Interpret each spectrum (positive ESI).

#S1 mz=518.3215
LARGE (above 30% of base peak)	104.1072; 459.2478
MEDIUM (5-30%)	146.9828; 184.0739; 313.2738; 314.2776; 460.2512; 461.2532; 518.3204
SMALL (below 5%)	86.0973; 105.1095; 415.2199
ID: Tentative: LPC 16:0 (C24H50NO7P, [M+Na]+). The spectrum gives chain length, not branching or attachment site. Retention 3.6 min.
Assigned peaks: 86.0973 C5H12N+; 104.1072 C5H14NO+; 146.9828 C2H5NaO4P+; 313.2738 C19H37O3+; 415.2199 C19H37NaO6P+; 459.2478 C21H41NaO7P+; 518.3204 C24H50NNaO7P+ precursor

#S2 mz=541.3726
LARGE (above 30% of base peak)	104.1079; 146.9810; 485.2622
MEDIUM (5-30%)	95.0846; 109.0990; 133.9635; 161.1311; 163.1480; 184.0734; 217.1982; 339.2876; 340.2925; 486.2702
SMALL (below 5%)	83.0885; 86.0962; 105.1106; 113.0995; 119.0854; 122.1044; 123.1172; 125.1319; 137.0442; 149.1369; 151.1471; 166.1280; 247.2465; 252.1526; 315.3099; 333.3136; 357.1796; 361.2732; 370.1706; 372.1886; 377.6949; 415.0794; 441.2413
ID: Not annotated. Retention 3.8 min.

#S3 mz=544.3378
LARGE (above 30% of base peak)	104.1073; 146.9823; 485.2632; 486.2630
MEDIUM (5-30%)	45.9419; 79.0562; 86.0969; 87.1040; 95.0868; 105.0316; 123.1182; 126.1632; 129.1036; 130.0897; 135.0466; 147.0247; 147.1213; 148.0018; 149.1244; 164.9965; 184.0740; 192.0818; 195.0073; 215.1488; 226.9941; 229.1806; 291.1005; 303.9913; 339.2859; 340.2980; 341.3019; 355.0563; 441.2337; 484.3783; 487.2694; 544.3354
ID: C26H52NNaO7P+; most likely C26H52NO7P as [M+Na]+. No structure assigned. Likely class: Glycerophospholipids. Retention 3.8 min.
Assigned peaks: 86.0969 C5H12N+; 95.0868 C7H11+; 104.1073 C5H14NO+; 105.0316 C5H6NaO+; 123.1182 C9H15+; 146.9823 C2H5NaO4P+; 164.9965 C4H6O5P+; 192.0818 C14H10N+; 229.1806 C13H25O3+; 339.2859 C19H40NaO3+; 485.2632 C23H43NaO7P+; 486.2630 C22H42NNaO7P+; 544.3354 C26H52NNaO7P+ precursor

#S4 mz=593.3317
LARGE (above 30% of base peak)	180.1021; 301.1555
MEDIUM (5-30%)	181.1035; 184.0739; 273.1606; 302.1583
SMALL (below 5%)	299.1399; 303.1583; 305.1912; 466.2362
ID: C33H45N4O6+; most likely C33H44N4O6 as [M+H]+. No structure assigned. Retention 3.9 min.
Chance of each structure for C33H44N4O6 [M+H]+: Urobilinogen, CCC1=C(C)C(Cc2[nH]c(Cc3[nH]c(CC4NC(=O)C(C)=C4CC)c(C)c3CCC(=O)O)c(CCC(=O)O)c2C)NC1=O (45%); other (55%)
Assigned peaks: 180.1021 C10H14NO2+; 273.1606 C16H21N2O2+; 301.1555 C17H21N2O3+

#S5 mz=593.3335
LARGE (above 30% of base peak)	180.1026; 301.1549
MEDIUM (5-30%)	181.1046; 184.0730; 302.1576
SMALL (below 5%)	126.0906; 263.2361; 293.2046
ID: Ion formula C33H45N4O6+; adduct and structure open. Likely class: Tetrapyrroles and derivatives. Retention 4.0 min.
Assigned peaks: 180.1026 C10H14NO2+; 263.2361 C18H31O+; 301.1549 C17H21N2O3+

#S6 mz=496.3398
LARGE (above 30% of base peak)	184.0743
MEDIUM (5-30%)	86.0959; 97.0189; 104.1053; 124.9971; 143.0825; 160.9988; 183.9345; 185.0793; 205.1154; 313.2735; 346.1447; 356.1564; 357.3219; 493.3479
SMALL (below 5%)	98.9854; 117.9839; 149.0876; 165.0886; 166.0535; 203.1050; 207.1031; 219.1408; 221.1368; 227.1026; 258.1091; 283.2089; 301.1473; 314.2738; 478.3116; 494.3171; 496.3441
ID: Ion formula C24H51NO7P+; adduct and structure open. Likely class: Glycerophospholipids. Retention 4.1 min.
Assigned peaks: 86.0959 C5H12N+; 98.9854 H4O4P+; 160.9988 C5H6O4P+; 207.1031 C12H15O3+; 227.1026 C8H20O5P+; 258.1091 C8H21NO6P+; 313.2735 C19H37O3+; 496.3441 C24H51NO7P+ precursor

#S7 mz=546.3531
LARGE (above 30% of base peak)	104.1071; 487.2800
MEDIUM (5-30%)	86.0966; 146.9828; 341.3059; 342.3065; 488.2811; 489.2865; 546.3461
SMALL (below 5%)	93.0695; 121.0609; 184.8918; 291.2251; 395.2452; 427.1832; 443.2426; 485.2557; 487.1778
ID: Level 3: C26H54NO7P | [M+Na]+ | LPC 18:0 or isomer. Retention 4.3 min.
Assigned peaks: 86.0966 C5H12N+; 104.1071 C5H14NO+; 146.9828 C2H5NaO4P+; 341.3059 C21H41O3+; 487.2800 C23H45NaO7P+

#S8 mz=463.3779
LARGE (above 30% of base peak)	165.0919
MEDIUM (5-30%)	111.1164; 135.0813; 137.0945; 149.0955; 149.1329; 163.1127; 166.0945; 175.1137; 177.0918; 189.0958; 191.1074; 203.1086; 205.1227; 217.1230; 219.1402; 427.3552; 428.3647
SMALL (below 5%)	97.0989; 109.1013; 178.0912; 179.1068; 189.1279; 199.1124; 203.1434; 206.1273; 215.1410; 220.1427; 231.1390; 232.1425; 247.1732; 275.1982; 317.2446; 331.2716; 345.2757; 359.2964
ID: C29H51O4+; most likely C29H50O4 as [M+H]+. No structure assigned. Likely class: Prenol lipids. Retention 5.9 min.
Chance of each structure for C29H50O4 [M+H]+: Cc1c(C)c2c(c(C)c1O)CCC(C)(CCCC(C)CCCC(C)(O)CCCC(C)(C)O)O2 (22%); Cc1c(C)c2c(c(C)c1O)CCC(C)(CCCC(C)CC(O)CC(C)CCCC(C)(C)O)O2 (5%); CC1=C(C)C(=O)C(CCC(C)(O)CCCC(C)CCCC(C)CCCC(C)CO)=C(C)C1=O (4%); other (69%)
Assigned peaks: 111.1164 C8H15+; 135.0813 C9H11O+; 149.0955 C10H13O+; 149.1329 C11H17+; 163.1127 C11H15O+; 165.0919 C10H13O2+; 177.0918 C11H13O2+; 179.1068 C11H15O2+; 189.1279 C13H17O+; 191.1074 C12H15O2+; 203.1086 C13H15O2+; 203.1434 C14H19O+; 205.1227 C13H17O2+; 217.1230 C14H17O2+; 219.1402 C14H19O2+; 231.1390 C15H19O2+; 427.3552 C29H47O2+

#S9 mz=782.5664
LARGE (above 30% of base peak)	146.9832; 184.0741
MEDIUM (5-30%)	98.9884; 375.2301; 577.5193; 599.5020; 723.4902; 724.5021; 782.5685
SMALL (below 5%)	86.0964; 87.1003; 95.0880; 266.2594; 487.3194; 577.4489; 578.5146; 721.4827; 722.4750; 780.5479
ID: Ion formula C42H82NNaO8P+; adduct and structure open. Likely class: Glycerophospholipids. Retention 6.0 min.
Assigned peaks: 86.0964 C5H12N+; 723.4902 C39H73NaO8P+; 782.5685 C42H82NNaO8P+ precursor

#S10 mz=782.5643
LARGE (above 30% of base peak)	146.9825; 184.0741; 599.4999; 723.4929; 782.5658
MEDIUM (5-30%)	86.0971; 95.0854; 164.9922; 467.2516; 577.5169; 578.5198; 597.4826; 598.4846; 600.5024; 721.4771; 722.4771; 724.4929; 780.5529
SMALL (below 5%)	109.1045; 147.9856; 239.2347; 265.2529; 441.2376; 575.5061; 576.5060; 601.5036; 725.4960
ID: C42H82NNaO8P+; most likely C42H82NO8P as [M+Na]+. No structure assigned. Likely class: Glycerophospholipids. Retention 6.2 min.
Assigned peaks: 86.0971 C5H12N+; 95.0854 C7H11+; 146.9825 C2H5NaO4P+; 164.9922 C2H7NaO5P+; 467.2516 C23H41NaO6P+; 723.4929 C39H73NaO8P+; 724.4929 C38H72NNaO8P+; 782.5658 C42H82NNaO8P+ precursor

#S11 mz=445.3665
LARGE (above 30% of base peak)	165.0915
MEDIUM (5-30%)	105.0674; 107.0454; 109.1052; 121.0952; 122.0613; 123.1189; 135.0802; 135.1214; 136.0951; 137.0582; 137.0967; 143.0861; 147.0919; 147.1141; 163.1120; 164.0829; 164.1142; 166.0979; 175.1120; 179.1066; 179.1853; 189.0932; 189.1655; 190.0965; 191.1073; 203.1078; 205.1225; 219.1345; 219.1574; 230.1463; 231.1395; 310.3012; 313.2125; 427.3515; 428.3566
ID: Ion formula C29H49O3+; adduct and structure open. Likely class: Prenol lipids. Retention 6.6 min.
Assigned peaks: 135.0802 C9H11O+; 137.0967 C9H13O+; 143.0861 C11H11+; 163.1120 C11H15O+; 165.0915 C10H13O2+; 175.1120 C12H15O+; 179.1066 C11H15O2+; 189.1655 C14H21+; 191.1073 C12H15O2+; 203.1078 C13H15O2+; 205.1225 C13H17O2+; 231.1395 C15H19O2+

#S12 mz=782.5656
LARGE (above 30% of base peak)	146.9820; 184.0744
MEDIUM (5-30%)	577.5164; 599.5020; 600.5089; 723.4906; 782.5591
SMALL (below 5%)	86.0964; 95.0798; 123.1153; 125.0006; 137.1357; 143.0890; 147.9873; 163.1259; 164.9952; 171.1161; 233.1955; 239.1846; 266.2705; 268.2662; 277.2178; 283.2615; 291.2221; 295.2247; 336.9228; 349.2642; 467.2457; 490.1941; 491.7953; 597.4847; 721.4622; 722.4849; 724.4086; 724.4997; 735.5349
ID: Ion formula C42H82NNaO8P+; adduct and structure open. Likely class: Glycerophospholipids. Retention 6.8 min.
Assigned peaks: 86.0964 C5H12N+; 146.9820 C2H5NaO4P+; 723.4906 C39H73NaO8P+; 782.5591 C42H82NNaO8P+ precursor

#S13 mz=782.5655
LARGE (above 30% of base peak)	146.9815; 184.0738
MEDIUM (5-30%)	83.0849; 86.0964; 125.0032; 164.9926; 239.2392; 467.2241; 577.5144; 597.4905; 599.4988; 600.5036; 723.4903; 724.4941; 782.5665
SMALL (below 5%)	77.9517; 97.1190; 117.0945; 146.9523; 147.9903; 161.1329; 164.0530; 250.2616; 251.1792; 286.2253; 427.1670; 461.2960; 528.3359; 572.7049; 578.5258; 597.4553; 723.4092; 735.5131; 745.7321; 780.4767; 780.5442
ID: Ion formula C42H82NNaO8P+; adduct and structure open. Likely class: Glycerophospholipids. Retention 6.8 min.
Assigned peaks: 83.0849 C6H11+; 86.0964 C5H12N+; 146.9815 C2H5NaO4P+; 164.9926 C2H7NaO5P+; 239.2392 C16H31O+; 723.4903 C39H73NaO8P+; 782.5665 C42H82NNaO8P+ precursor

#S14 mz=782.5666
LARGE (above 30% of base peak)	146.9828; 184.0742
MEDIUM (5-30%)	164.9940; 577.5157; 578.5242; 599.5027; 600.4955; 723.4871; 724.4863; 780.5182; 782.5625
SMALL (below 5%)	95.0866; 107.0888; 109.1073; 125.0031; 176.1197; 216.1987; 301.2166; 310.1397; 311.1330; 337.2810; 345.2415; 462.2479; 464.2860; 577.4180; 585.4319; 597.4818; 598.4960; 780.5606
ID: Ion formula C42H82NNaO8P+; adduct and structure open. Retention 6.8 min.
Assigned peaks: 146.9828 C2H5NaO4P+; 600.4955 C36H67NNaO4+; 724.4863 C38H72NNaO8P+; 782.5625 C42H82NNaO8P+ precursor

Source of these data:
Organism: Mus musculus
Mass spectrometer: impact
Material: feces
Genotype: ApoE knockout
Dataset: ApoE-Knockout Mice Hypoxia Antibiotics
